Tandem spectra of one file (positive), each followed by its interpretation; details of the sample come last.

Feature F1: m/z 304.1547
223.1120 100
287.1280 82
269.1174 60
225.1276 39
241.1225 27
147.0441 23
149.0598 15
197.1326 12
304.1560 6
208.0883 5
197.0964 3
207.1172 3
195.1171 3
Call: The ion is C17H22NO4+. Elutes at 7.3 min.
Annotated peaks: 147.0441 C9H7O2+; 149.0598 C9H9O2+; 197.1326 C15H17+; 223.1120 C16H15O+; 225.1276 C16H17O+; 241.1225 C16H17O2+; 269.1174 C17H17O3+; 287.1280 C17H19O4+; 304.1560 C17H22NO4+ (precursor)

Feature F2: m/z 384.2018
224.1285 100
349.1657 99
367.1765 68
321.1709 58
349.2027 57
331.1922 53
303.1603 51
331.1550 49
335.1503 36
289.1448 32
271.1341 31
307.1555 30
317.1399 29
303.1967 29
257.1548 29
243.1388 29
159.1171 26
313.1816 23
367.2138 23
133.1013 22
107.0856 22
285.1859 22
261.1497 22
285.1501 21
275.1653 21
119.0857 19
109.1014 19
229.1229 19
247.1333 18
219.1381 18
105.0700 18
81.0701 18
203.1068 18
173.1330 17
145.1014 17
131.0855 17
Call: The ion is C19H30NO7+. Elutes at 7.3 min.
Annotated peaks: 81.0701 C6H9+; 105.0700 C8H9+; 107.0856 C8H11+; 109.1014 C8H13+; 119.0857 C9H11+; 131.0855 C10H11+; 133.1013 C10H13+; 145.1014 C11H13+; 159.1171 C12H15+; 173.1330 C13H17+; 203.1068 C13H15O2+; 219.1381 C14H19O2+; 224.1285 C12H18NO3+; 243.1388 C16H19O2+; 247.1333 C15H19O3+; 257.1548 C17H21O2+; 261.1497 C16H21O3+; 271.1341 C17H19O3+; 275.1653 C17H23O3+; 289.1448 C17H21O4+; 303.1603 C18H23O4+; 307.1555 C17H23O5+; 317.1399 C18H21O5+; 321.1709 C18H25O5+; 331.1550 C19H23O5+; 335.1503 C18H23O6+; 349.1657 C19H25O6+; 367.1765 C19H27O7+

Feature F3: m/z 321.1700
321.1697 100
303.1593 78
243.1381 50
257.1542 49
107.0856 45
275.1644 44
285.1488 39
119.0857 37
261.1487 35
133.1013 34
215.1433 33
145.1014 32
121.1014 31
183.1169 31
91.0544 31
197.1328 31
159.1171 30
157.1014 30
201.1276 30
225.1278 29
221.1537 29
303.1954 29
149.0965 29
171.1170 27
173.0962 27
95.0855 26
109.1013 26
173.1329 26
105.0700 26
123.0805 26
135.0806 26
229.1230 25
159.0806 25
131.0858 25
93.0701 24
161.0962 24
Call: The ion is C18H25O5+. Elutes at 7.3 min.
Annotated peaks: 91.0544 C7H7+; 93.0701 C7H9+; 95.0855 C7H11+; 105.0700 C8H9+; 107.0856 C8H11+; 109.1013 C8H13+; 119.0857 C9H11+; 121.1014 C9H13+; 123.0805 C8H11O+; 131.0858 C10H11+; 133.1013 C10H13+; 135.0806 C9H11O+; 145.1014 C11H13+; 149.0965 C10H13O+; 157.1014 C12H13+; 159.0806 C11H11O+; 159.1171 C12H15+; 161.0962 C11H13O+; 171.1170 C13H15+; 173.0962 C12H13O+; 173.1329 C13H17+; 183.1169 C14H15+; 197.1328 C15H17+; 201.1276 C14H17O+; 215.1433 C15H19O+; 221.1537 C14H21O2+; 225.1278 C16H17O+; 229.1230 C15H17O2+; 243.1381 C16H19O2+; 257.1542 C17H21O2+; 261.1487 C16H21O3+; 275.1644 C17H23O3+; 285.1488 C18H21O3+; 303.1593 C18H23O4+; 321.1697 C18H25O5+ (precursor)

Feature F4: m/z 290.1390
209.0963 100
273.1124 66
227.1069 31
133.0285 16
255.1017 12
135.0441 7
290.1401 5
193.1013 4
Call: The ion is C16H20NO4+. Elutes at 7.4 min.
Annotated peaks: 133.0285 C8H5O2+; 135.0441 C8H7O2+; 193.1013 C15H13+; 209.0963 C15H13O+; 227.1069 C15H15O2+; 255.1017 C16H15O3+; 273.1124 C16H17O4+; 290.1401 C16H20NO4+ (precursor)

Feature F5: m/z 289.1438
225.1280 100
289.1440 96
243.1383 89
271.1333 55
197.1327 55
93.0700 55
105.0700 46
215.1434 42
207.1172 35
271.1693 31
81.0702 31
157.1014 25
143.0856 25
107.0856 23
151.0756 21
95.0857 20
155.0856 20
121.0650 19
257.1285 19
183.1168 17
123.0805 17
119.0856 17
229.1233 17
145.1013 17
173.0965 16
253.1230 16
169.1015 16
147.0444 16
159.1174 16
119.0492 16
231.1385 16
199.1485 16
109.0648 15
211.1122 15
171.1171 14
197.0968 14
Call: The ion is C17H21O4+. Elutes at 7.4 min.
Annotated peaks: 81.0702 C6H9+; 93.0700 C7H9+; 95.0857 C7H11+; 105.0700 C8H9+; 107.0856 C8H11+; 109.0648 C7H9O+; 119.0492 C8H7O+; 119.0856 C9H11+; 121.0650 C8H9O+; 123.0805 C8H11O+; 143.0856 C11H11+; 145.1013 C11H13+; 147.0444 C9H7O2+; 151.0756 C9H11O2+; 155.0856 C12H11+; 157.1014 C12H13+; 159.1174 C12H15+; 169.1015 C13H13+; 171.1171 C13H15+; 173.0965 C12H13O+; 183.1168 C14H15+; 197.0968 C14H13O+; 197.1327 C15H17+; 199.1485 C15H19+; 207.1172 C16H15+; 211.1122 C15H15O+; 215.1434 C15H19O+; 225.1280 C16H17O+; 229.1233 C15H17O2+; 231.1385 C15H19O2+; 243.1383 C16H19O2+; 253.1230 C17H17O2+; 271.1333 C17H19O3+; 289.1440 C17H21O4+ (precursor)

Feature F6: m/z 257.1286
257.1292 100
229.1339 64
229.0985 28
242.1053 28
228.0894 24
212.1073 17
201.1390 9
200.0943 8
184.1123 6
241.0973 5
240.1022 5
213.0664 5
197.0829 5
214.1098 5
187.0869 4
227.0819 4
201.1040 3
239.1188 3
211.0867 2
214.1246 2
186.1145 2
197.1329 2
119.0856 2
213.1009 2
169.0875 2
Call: The ion is C15H17N2O2+. Elutes at 7.4 min.
Annotated peaks: 184.1123 C13H14N+; 187.0869 C11H11N2O+; 200.0943 C12H12N2O+•; 201.1390 C13H17N2+; 212.1073 C14H14NO+; 213.0664 C12H9N2O2+; 227.0819 C13H11N2O2+; 228.0894 C13H12N2O2+•; 229.0985 C13H13N2O2+; 229.1339 C14H17N2O+; 240.1022 C15H14NO2+; 241.0973 C14H13N2O2+; 242.1053 C14H14N2O2+•; 257.1292 C15H17N2O2+ (precursor)

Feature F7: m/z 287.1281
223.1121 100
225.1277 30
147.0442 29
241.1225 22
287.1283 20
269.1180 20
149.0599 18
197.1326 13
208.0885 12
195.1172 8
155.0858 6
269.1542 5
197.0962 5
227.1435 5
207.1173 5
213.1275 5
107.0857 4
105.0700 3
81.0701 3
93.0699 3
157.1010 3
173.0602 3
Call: The ion is C17H19O4+. Elutes at 7.4 min.
Annotated peaks: 147.0442 C9H7O2+; 149.0599 C9H9O2+; 155.0858 C12H11+; 195.1172 C15H15+; 197.0962 C14H13O+; 197.1326 C15H17+; 207.1173 C16H15+; 208.0885 C15H12O+•; 213.1275 C15H17O+; 223.1121 C16H15O+; 225.1277 C16H17O+; 241.1225 C16H17O2+; 269.1180 C17H17O3+; 287.1283 C17H19O4+ (precursor)

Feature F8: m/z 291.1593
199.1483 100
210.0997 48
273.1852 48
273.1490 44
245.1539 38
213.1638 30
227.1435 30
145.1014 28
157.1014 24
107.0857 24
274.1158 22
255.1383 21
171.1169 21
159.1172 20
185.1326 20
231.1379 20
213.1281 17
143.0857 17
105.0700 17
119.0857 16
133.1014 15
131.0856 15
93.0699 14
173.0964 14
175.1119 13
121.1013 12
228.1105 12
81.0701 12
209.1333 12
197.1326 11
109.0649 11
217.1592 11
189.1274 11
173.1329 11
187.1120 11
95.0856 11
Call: The ion is C17H23O4+. Elutes at 7.4 min.
Annotated peaks: 81.0701 C6H9+; 93.0699 C7H9+; 95.0856 C7H11+; 105.0700 C8H9+; 107.0857 C8H11+; 109.0649 C7H9O+; 119.0857 C9H11+; 121.1013 C9H13+; 131.0856 C10H11+; 133.1014 C10H13+; 143.0857 C11H11+; 145.1014 C11H13+; 157.1014 C12H13+; 159.1172 C12H15+; 171.1169 C13H15+; 173.0964 C12H13O+; 173.1329 C13H17+; 175.1119 C12H15O+; 185.1326 C14H17+; 187.1120 C13H15O+; 189.1274 C13H17O+; 197.1326 C15H17+; 199.1483 C15H19+; 209.1333 C16H17+; 213.1281 C15H17O+; 213.1638 C16H21+; 217.1592 C15H21O+; 227.1435 C16H19O+; 231.1379 C15H19O2+; 245.1539 C16H21O2+; 255.1383 C17H19O2+; 273.1490 C17H21O3+

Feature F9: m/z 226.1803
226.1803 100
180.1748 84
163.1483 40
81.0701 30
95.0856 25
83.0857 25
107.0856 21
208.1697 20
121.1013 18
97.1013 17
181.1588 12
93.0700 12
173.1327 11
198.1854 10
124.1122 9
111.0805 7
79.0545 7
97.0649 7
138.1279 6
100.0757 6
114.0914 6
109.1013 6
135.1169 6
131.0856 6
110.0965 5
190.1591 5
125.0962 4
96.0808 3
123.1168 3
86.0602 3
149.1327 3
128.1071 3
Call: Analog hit: Brassylic acid | O=C(O)CCCCCCCCCCCC(=O)O | [M+H-H2O]+ | delta -0.9840 | +HN -O. Ion formula C13H24NO2+. Reads as O replaced by NH (such as acid to amide). Treat the relationship as a lead only. Elutes at 7.4 min.
Annotated peaks: 79.0545 C6H7+; 81.0701 C6H9+; 83.0857 C6H11+; 93.0700 C7H9+; 95.0856 C7H11+; 96.0808 C6H10N+; 97.0649 C6H9O+; 97.1013 C7H13+; 100.0757 C5H10NO+; 107.0856 C8H11+; 109.1013 C8H13+; 110.0965 C7H12N+; 111.0805 C7H11O+; 114.0914 C6H12NO+; 121.1013 C9H13+; 123.1168 C9H15+; 124.1122 C8H14N+; 125.0962 C8H13O+; 128.1071 C7H14NO+; 131.0856 C10H11+; 135.1169 C10H15+; 138.1279 C9H16N+; 149.1327 C11H17+; 163.1483 C12H19+; 173.1327 C13H17+; 180.1748 C12H22N+; 181.1588 C12H21O+; 190.1591 C13H20N+; 208.1697 C13H22NO+; 226.1803 C13H24NO2+ (precursor)

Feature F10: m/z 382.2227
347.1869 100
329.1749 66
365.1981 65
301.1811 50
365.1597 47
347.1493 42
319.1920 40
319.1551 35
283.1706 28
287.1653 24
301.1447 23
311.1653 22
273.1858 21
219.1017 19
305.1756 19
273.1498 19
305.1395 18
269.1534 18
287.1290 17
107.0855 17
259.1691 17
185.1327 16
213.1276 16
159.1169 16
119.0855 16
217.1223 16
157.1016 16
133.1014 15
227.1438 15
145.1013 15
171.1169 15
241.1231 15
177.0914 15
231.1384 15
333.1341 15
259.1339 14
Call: C20H32NO6+; most likely C20H28O6 as [M+NH4]+. No structure assigned. Elutes at 7.5 min.
Annotated peaks: 107.0855 C8H11+; 119.0855 C9H11+; 133.1014 C10H13+; 145.1013 C11H13+; 157.1016 C12H13+; 159.1169 C12H15+; 171.1169 C13H15+; 177.0914 C11H13O2+; 185.1327 C14H17+; 217.1223 C14H17O2+; 219.1017 C13H15O3+; 231.1384 C15H19O2+; 259.1691 C17H23O2+; 269.1534 C18H21O2+; 273.1498 C17H21O3+; 273.1858 C18H25O2+; 283.1706 C19H23O2+; 287.1290 C17H19O4+; 287.1653 C18H23O3+; 301.1447 C18H21O4+; 301.1811 C19H25O3+; 305.1395 C17H21O5+; 305.1756 C18H25O4+; 311.1653 C20H23O3+; 319.1551 C18H23O5+; 329.1749 C20H25O4+; 347.1869 C20H27O5+

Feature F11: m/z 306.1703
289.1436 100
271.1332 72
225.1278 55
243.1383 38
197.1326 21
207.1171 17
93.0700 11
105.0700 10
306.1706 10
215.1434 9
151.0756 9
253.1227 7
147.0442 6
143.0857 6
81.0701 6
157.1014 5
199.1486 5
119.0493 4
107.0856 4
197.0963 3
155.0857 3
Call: C17H24NO4+; most likely C17H20O4 as [M+NH4]+. No structure assigned. Elutes at 7.5 min.
Annotated peaks: 81.0701 C6H9+; 93.0700 C7H9+; 105.0700 C8H9+; 143.0857 C11H11+; 147.0442 C9H7O2+; 151.0756 C9H11O2+; 157.1014 C12H13+; 197.1326 C15H17+; 199.1486 C15H19+; 207.1171 C16H15+; 215.1434 C15H19O+; 225.1278 C16H17O+; 243.1383 C16H19O2+; 253.1227 C17H17O2+; 271.1332 C17H19O3+; 289.1436 C17H21O4+; 306.1706 C17H24NO4+ (precursor)

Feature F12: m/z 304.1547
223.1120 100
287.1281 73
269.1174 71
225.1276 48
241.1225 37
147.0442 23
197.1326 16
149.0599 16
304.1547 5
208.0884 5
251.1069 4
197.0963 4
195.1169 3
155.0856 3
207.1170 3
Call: The ion is C17H22NO4+. Elutes at 7.5 min.
Annotated peaks: 147.0442 C9H7O2+; 149.0599 C9H9O2+; 197.1326 C15H17+; 223.1120 C16H15O+; 225.1276 C16H17O+; 241.1225 C16H17O2+; 251.1069 C17H15O2+; 269.1174 C17H17O3+; 287.1281 C17H19O4+; 304.1547 C17H22NO4+ (precursor)

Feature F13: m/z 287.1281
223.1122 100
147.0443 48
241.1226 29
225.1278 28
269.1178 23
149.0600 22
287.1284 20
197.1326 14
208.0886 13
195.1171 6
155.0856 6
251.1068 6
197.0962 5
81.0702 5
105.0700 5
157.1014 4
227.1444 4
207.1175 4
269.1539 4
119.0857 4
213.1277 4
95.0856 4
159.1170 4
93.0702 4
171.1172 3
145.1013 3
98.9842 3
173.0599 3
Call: The ion is C17H19O4+. Elutes at 7.5 min.
Annotated peaks: 81.0702 C6H9+; 105.0700 C8H9+; 147.0443 C9H7O2+; 149.0600 C9H9O2+; 155.0856 C12H11+; 157.1014 C12H13+; 195.1171 C15H15+; 197.0962 C14H13O+; 197.1326 C15H17+; 207.1175 C16H15+; 208.0886 C15H12O+•; 223.1122 C16H15O+; 225.1278 C16H17O+; 241.1226 C16H17O2+; 251.1068 C17H15O2+; 269.1178 C17H17O3+; 287.1284 C17H19O4+ (precursor)

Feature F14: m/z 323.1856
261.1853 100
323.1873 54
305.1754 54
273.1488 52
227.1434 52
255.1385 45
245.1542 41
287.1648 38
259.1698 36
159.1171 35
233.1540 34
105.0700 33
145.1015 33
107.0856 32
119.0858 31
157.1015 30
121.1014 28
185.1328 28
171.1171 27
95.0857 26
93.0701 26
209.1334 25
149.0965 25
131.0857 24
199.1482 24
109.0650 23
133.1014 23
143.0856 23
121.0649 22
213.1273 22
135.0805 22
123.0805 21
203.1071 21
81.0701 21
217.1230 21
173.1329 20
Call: C18H27O5+; most likely C18H26O5 as [M+H]+. No structure assigned. Elutes at 7.6 min.
Annotated peaks: 81.0701 C6H9+; 93.0701 C7H9+; 95.0857 C7H11+; 105.0700 C8H9+; 107.0856 C8H11+; 109.0650 C7H9O+; 119.0858 C9H11+; 121.0649 C8H9O+; 121.1014 C9H13+; 123.0805 C8H11O+; 131.0857 C10H11+; 133.1014 C10H13+; 135.0805 C9H11O+; 143.0856 C11H11+; 145.1015 C11H13+; 149.0965 C10H13O+; 157.1015 C12H13+; 159.1171 C12H15+; 171.1171 C13H15+; 173.1329 C13H17+; 185.1328 C14H17+; 199.1482 C15H19+; 203.1071 C13H15O2+; 209.1334 C16H17+; 213.1273 C15H17O+; 217.1230 C14H17O2+; 227.1434 C16H19O+; 233.1540 C15H21O2+; 245.1542 C16H21O2+; 255.1385 C17H19O2+; 259.1698 C17H23O2+; 261.1853 C17H25O2+; 273.1488 C17H21O3+; 287.1648 C18H23O3+; 305.1754 C18H25O4+; 323.1873 C18H27O5+ (precursor)

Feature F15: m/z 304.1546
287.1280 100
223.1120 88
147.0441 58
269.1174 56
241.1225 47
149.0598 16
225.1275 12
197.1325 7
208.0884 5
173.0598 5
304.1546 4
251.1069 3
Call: C17H22NO4+; most likely C17H18O4 as [M+NH4]+. No structure assigned. Elutes at 7.6 min.
Annotated peaks: 147.0441 C9H7O2+; 149.0598 C9H9O2+; 173.0598 C11H9O2+; 197.1325 C15H17+; 223.1120 C16H15O+; 225.1275 C16H17O+; 241.1225 C16H17O2+; 269.1174 C17H17O3+; 287.1280 C17H19O4+; 304.1546 C17H22NO4+ (precursor)

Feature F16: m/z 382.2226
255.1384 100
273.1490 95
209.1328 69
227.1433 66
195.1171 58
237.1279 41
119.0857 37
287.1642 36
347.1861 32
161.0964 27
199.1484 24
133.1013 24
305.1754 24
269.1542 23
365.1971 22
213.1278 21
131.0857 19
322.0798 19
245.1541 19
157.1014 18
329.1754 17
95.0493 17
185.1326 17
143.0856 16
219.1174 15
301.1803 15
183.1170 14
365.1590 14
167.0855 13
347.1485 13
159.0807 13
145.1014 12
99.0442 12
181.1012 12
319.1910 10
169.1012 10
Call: C20H32NO6+; most likely C20H28O6 as [M+NH4]+. No structure assigned. Elutes at 7.6 min.
Annotated peaks: 95.0493 C6H7O+; 99.0442 C5H7O2+; 119.0857 C9H11+; 131.0857 C10H11+; 133.1013 C10H13+; 143.0856 C11H11+; 145.1014 C11H13+; 157.1014 C12H13+; 159.0807 C11H11O+; 161.0964 C11H13O+; 167.0855 C13H11+; 169.1012 C13H13+; 181.1012 C14H13+; 183.1170 C14H15+; 185.1326 C14H17+; 195.1171 C15H15+; 199.1484 C15H19+; 209.1328 C16H17+; 219.1174 C17H15+; 237.1279 C17H17O+; 245.1541 C16H21O2+; 255.1384 C17H19O2+; 269.1542 C18H21O2+; 273.1490 C17H21O3+; 287.1642 C18H23O3+; 301.1803 C19H25O3+; 305.1754 C18H25O4+; 319.1910 C19H27O4+; 329.1754 C20H25O4+; 347.1861 C20H27O5+; 365.1971 C20H29O6+

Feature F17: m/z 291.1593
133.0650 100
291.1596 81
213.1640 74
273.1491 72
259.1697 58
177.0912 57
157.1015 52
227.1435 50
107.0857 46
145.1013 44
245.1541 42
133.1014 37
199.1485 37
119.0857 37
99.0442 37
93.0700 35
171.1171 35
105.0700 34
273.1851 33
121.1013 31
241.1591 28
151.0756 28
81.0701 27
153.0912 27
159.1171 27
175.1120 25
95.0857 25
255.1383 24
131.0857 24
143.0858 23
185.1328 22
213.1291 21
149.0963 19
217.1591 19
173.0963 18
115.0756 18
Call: The ion is C17H23O4+. Elutes at 7.7 min.
Annotated peaks: 81.0701 C6H9+; 93.0700 C7H9+; 95.0857 C7H11+; 99.0442 C5H7O2+; 105.0700 C8H9+; 107.0857 C8H11+; 115.0756 C6H11O2+; 119.0857 C9H11+; 121.1013 C9H13+; 131.0857 C10H11+; 133.0650 C9H9O+; 133.1014 C10H13+; 143.0858 C11H11+; 145.1013 C11H13+; 149.0963 C10H13O+; 151.0756 C9H11O2+; 153.0912 C9H13O2+; 157.1015 C12H13+; 159.1171 C12H15+; 171.1171 C13H15+; 173.0963 C12H13O+; 175.1120 C12H15O+; 177.0912 C11H13O2+; 185.1328 C14H17+; 199.1485 C15H19+; 213.1640 C16H21+; 217.1591 C15H21O+; 227.1435 C16H19O+; 245.1541 C16H21O2+; 255.1383 C17H19O2+; 273.1491 C17H21O3+; 291.1596 C17H23O4+ (precursor)

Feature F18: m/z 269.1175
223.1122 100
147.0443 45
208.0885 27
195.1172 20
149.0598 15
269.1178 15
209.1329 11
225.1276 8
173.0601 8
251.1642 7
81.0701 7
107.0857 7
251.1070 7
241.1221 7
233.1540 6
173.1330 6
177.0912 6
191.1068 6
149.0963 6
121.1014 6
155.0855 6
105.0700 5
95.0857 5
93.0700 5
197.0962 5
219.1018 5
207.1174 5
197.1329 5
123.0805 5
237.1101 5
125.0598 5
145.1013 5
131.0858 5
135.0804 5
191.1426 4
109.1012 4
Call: The ion is C17H17O3+. Elutes at 7.7 min.
Annotated peaks: 81.0701 C6H9+; 93.0700 C7H9+; 95.0857 C7H11+; 105.0700 C8H9+; 107.0857 C8H11+; 121.1014 C9H13+; 123.0805 C8H11O+; 125.0598 C7H9O2+; 131.0858 C10H11+; 135.0804 C9H11O+; 145.1013 C11H13+; 147.0443 C9H7O2+; 149.0598 C9H9O2+; 149.0963 C10H13O+; 155.0855 C12H11+; 173.0601 C11H9O2+; 177.0912 C11H13O2+; 195.1172 C15H15+; 197.0962 C14H13O+; 197.1329 C15H17+; 207.1174 C16H15+; 208.0885 C15H12O+•; 219.1018 C13H15O3+; 223.1122 C16H15O+; 225.1276 C16H17O+; 241.1221 C16H17O2+; 251.1070 C17H15O2+; 269.1178 C17H17O3+ (precursor)

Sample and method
Source given for the study: environmental samples
Instrument: Q Exactive
Study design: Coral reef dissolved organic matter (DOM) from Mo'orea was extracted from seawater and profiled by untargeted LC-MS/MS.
Method: Q Exactive LC-MS/MS, PPL extract
Material: seawater DOM (PPL extract)
Setting: coral reef, Mo'orea
Study: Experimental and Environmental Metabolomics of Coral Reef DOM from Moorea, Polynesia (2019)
